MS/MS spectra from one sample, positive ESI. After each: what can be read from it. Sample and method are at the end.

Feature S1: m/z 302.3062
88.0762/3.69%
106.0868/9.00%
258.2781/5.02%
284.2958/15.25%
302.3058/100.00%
The ion is C18H40NO2+. Retention time: 358 s.
Peak formulas, by exact mass: 302.3058 C18H40NO2+ (precursor); 284.2958 C18H38NO+ loss of H2O

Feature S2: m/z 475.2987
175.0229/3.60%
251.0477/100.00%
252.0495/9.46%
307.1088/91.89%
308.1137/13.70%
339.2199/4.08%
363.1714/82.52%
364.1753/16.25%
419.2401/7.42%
C28H44O4P+; most likely C28H43O4P as [M+H]+. No structure assigned. Class: Organic phosphoric acids and derivatives. Retention time: 457 s.
Peak formulas, by exact mass: 363.1714 C20H28O4P+ loss of C8H16; 307.1088 C16H20O4P+ loss of C12H24; 251.0477 C12H12O4P+
Chance of each structure for C28H43O4P [M+H]+: bis(2,4-ditert-butylphenyl) hydrogen phosphate, CC(C)(C)c1ccc(OP(=O)(O)Oc2ccc(C(C)(C)C)cc2C(C)(C)C)c(C(C)(C)C)c1: 30%; bis(2,6-ditert-butylphenyl) hydrogen phosphate, CC(C)(C)c1cccc(C(C)(C)C)c1OP(=O)(O)Oc1c(C(C)(C)C)cccc1C(C)(C)C: 7%; CC(C)(C)CC(C)(C)c1ccc(OP(=O)(O)Oc2ccc(C(C)(C)CC(C)(C)C)cc2)cc1: 4%; bis(3,5-ditert-butylphenyl) hydrogen phosphate, CC(C)(C)c1cc(OP(=O)(O)Oc2cc(C(C)(C)C)cc(C(C)(C)C)c2)cc(C(C)(C)C)c1: 3%; other: 56%

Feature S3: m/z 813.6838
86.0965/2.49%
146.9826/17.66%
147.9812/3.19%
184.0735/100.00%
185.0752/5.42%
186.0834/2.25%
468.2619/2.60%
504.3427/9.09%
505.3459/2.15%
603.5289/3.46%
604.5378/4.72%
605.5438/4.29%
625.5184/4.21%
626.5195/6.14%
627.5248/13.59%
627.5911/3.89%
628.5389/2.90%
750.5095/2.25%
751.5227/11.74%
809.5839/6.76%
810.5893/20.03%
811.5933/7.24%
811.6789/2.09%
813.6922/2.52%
C47H94N2O6P+; most likely C47H93N2O6P as [M+H]+. No structure assigned. Class: Sphingolipids. Retention time: 489 s.
Peak formulas, by exact mass: 813.6922 C47H94N2O6P+ (precursor); 627.5248 C36H72N2O4P+ loss of C11H22O2; 184.0735 C5H15NO4P+

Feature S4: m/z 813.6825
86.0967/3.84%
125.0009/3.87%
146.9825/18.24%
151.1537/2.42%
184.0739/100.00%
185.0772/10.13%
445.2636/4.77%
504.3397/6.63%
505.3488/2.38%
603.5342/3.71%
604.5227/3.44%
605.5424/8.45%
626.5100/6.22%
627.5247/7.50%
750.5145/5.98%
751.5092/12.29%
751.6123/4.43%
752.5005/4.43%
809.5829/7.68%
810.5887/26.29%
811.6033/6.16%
C47H94N2O6P+; most likely C47H93N2O6P as [M+H]+. No structure assigned. Class: Sphingolipids. Retention time: 492 s.
Peak formulas, by exact mass: 751.6123 C44H84N2O5P+ loss of C3H10O; 627.5247 C36H72N2O4P+ loss of C11H22O2; 184.0739 C5H15NO4P+

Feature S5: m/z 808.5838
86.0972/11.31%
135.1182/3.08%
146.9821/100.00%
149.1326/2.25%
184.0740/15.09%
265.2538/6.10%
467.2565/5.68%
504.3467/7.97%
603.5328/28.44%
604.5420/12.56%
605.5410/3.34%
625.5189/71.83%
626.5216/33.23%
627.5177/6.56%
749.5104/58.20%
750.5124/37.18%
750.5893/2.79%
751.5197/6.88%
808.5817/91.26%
The ion is C44H84NNaO8P+. Class: Glycerophospholipids. Retention time: 493 s.
Peak formulas, by exact mass: 808.5817 C44H84NNaO8P+ (precursor); 749.5104 C41H75NaO8P+ loss of C3H9N; 504.3467 C26H51NO6P+; 265.2538 C18H33O+; 146.9821 C2H5NaO4P+; 86.0972 C5H12N+

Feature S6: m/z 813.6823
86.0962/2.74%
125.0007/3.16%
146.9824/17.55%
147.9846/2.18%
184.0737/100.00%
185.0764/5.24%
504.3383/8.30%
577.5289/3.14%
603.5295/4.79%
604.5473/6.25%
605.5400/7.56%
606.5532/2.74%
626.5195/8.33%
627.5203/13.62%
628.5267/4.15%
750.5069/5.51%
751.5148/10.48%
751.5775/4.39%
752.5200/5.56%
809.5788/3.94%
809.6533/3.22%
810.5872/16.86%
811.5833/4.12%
[M+H]+ of SM 42:2;O2, C47H93N2O6P. Retention time: 498 s.
Peak formulas, by exact mass: 627.5203 C36H72N2O4P+ loss of C11H22O2; 184.0737 C5H15NO4P+

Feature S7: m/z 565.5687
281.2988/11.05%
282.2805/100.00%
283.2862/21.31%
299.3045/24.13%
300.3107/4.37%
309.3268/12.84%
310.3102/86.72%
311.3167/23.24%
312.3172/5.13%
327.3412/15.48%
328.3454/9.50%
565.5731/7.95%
C36H73N2O2+; most likely C36H72N2O2 as [M+H]+. No structure assigned. Class: Fatty Acyls. Retention time: 505 s.
Peak formulas, by exact mass: 565.5731 C36H73N2O2+ (precursor); 310.3102 C20H40NO+; 309.3268 C20H41N2+; 282.2805 C18H36NO+
Chance of each structure for C36H72N2O2 [M+H]+: N-[2-(hexadecanoylamino)ethyl]octadecanamide, CCCCCCCCCCCCCCCCCC(=O)NCCNC(=O)CCCCCCCCCCCCCCC: 61%; other: 39%

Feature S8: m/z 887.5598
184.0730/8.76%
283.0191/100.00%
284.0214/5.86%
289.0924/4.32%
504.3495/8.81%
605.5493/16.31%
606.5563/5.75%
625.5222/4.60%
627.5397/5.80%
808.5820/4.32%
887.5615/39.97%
C45H85NaO13P+; most likely C45H85O13P as [M+Na]+. No structure assigned. Class: Glycerophospholipids. Retention time: 515 s.
Peak formulas, by exact mass: 887.5615 C45H85NaO13P+ (precursor); 289.0924 C12H17O8+; 283.0191 C6H13NaO9P+

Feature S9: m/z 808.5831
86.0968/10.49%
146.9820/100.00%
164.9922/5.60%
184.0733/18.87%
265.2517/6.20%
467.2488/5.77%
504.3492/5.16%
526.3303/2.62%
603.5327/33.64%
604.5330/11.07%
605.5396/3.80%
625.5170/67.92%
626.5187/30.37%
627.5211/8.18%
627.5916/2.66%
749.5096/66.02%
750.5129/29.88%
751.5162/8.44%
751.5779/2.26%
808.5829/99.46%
The ion is C44H84NNaO8P+. Class: Glycerophospholipids. Retention time: 524 s.
Peak formulas, by exact mass: 808.5829 C44H84NNaO8P+ (precursor); 749.5096 C41H75NaO8P+ loss of C3H9N; 164.9922 C2H7NaO5P+; 146.9820 C2H5NaO4P+; 86.0968 C5H12N+

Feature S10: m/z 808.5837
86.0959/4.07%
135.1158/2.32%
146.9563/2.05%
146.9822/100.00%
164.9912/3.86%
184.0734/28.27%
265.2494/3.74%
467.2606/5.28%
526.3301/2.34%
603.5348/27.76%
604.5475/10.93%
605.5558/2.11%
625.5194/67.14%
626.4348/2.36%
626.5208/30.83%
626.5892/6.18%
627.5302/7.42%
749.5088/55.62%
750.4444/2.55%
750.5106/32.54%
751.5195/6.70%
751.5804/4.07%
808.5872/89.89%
The ion is C44H84NNaO8P+. Class: Glycerophospholipids. Retention time: 556 s.
Peak formulas, by exact mass: 808.5872 C44H84NNaO8P+ (precursor); 749.5088 C41H75NaO8P+ loss of C3H9N; 627.5302 C39H72NaO4+ loss of C5H12NO4P; 626.5892 C42H76NO2+ loss of C2H8NaO6P; 604.5475 C42H70NO+; 146.9822 C2H5NaO4P+; 86.0959 C5H12N+

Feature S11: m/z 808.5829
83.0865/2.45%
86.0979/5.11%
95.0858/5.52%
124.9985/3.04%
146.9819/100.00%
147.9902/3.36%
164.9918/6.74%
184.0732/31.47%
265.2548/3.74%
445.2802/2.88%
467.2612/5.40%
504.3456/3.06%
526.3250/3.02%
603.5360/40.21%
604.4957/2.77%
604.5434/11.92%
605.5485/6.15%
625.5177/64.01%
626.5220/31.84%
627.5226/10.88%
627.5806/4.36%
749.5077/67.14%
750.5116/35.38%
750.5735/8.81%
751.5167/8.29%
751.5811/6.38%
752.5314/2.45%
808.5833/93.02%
The ion is C44H84NNaO8P+. Class: Glycerophospholipids. Retention time: 557 s.
Peak formulas, by exact mass: 808.5833 C44H84NNaO8P+ (precursor); 749.5077 C41H75NaO8P+ loss of C3H9N; 603.5360 C39H71O4+; 164.9918 C2H7NaO5P+; 146.9819 C2H5NaO4P+; 95.0858 C7H11+

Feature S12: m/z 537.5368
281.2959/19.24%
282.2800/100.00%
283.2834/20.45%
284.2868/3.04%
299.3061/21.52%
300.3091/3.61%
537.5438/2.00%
C34H69N2O2+; most likely C34H68N2O2 as [M+H]+. No structure assigned. Class: Fatty Acyls. Retention time: 685 s.
Peak formulas, by exact mass: 299.3061 C18H39N2O+; 282.2800 C18H36NO+; 281.2959 C18H37N2+
Chance of each structure for C34H68N2O2 [M+H]+: N-[2-(hexadecanoylamino)ethyl]hexadecanamide, CCCCCCCCCCCCCCCC(=O)NCCNC(=O)CCCCCCCCCCCCCCC: 59%; other: 41%

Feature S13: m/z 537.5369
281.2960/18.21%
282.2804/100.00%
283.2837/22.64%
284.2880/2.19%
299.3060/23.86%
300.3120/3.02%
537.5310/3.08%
C34H69N2O2+; most likely C34H68N2O2 as [M+H]+. No structure assigned. Class: Fatty Acyls. Retention time: 687 s.
Peak formulas, by exact mass: 537.5310 C34H69N2O2+ (precursor); 299.3060 C18H39N2O+; 282.2804 C18H36NO+; 281.2960 C18H37N2+
Chance of each structure for C34H68N2O2 [M+H]+: N-[2-(hexadecanoylamino)ethyl]hexadecanamide, CCCCCCCCCCCCCCCC(=O)NCCNC(=O)CCCCCCCCCCCCCCC: 59%; other: 41%

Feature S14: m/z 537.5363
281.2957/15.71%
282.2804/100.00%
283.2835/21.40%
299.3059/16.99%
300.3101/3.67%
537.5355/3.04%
C34H69N2O2+; most likely C34H68N2O2 as [M+H]+. No structure assigned. Class: Fatty Acyls. Retention time: 690 s.
Peak formulas, by exact mass: 537.5355 C34H69N2O2+ (precursor); 299.3059 C18H39N2O+; 282.2804 C18H36NO+; 281.2957 C18H37N2+
Chance of each structure for C34H68N2O2 [M+H]+: N-[2-(hexadecanoylamino)ethyl]hexadecanamide, CCCCCCCCCCCCCCCC(=O)NCCNC(=O)CCCCCCCCCCCCCCC: 59%; other: 41%

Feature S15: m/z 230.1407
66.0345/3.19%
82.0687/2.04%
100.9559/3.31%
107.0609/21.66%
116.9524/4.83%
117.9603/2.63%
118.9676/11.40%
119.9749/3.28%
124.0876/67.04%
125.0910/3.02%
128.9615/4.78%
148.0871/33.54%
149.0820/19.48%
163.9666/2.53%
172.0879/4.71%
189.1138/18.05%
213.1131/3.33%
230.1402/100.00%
The ion is C12H16N5+. Class: Diazines. Retention time: 732 s.
Peak formulas, by exact mass: 230.1402 C12H16N5+ (precursor); 213.1131 C12H13N4+ loss of NH3; 189.1138 C10H13N4+ loss of C2H3N; 172.0879 C10H10N3+ loss of C2H6N2; 149.0820 C7H9N4+ loss of C5H7N; 148.0871 C8H10N3+ loss of C4H6N2; 124.0876 C6H10N3+ loss of C6H6N2; 107.0609 C6H7N2+ loss of C6H9N3; 66.0345 C4H4N+ loss of C8H12N4

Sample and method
Acquired on: maXis
Preparation in this study: C18 reversed-phase UHPLC, Bruker maXis Impact QTOF, positive polarity LC-MS/MS; SEED and FoodOmics gradients.
Sample metadata: dose: 0.05 mg/mL; material: glyphosate; run type: standard
Project: glyphosate commercial standard
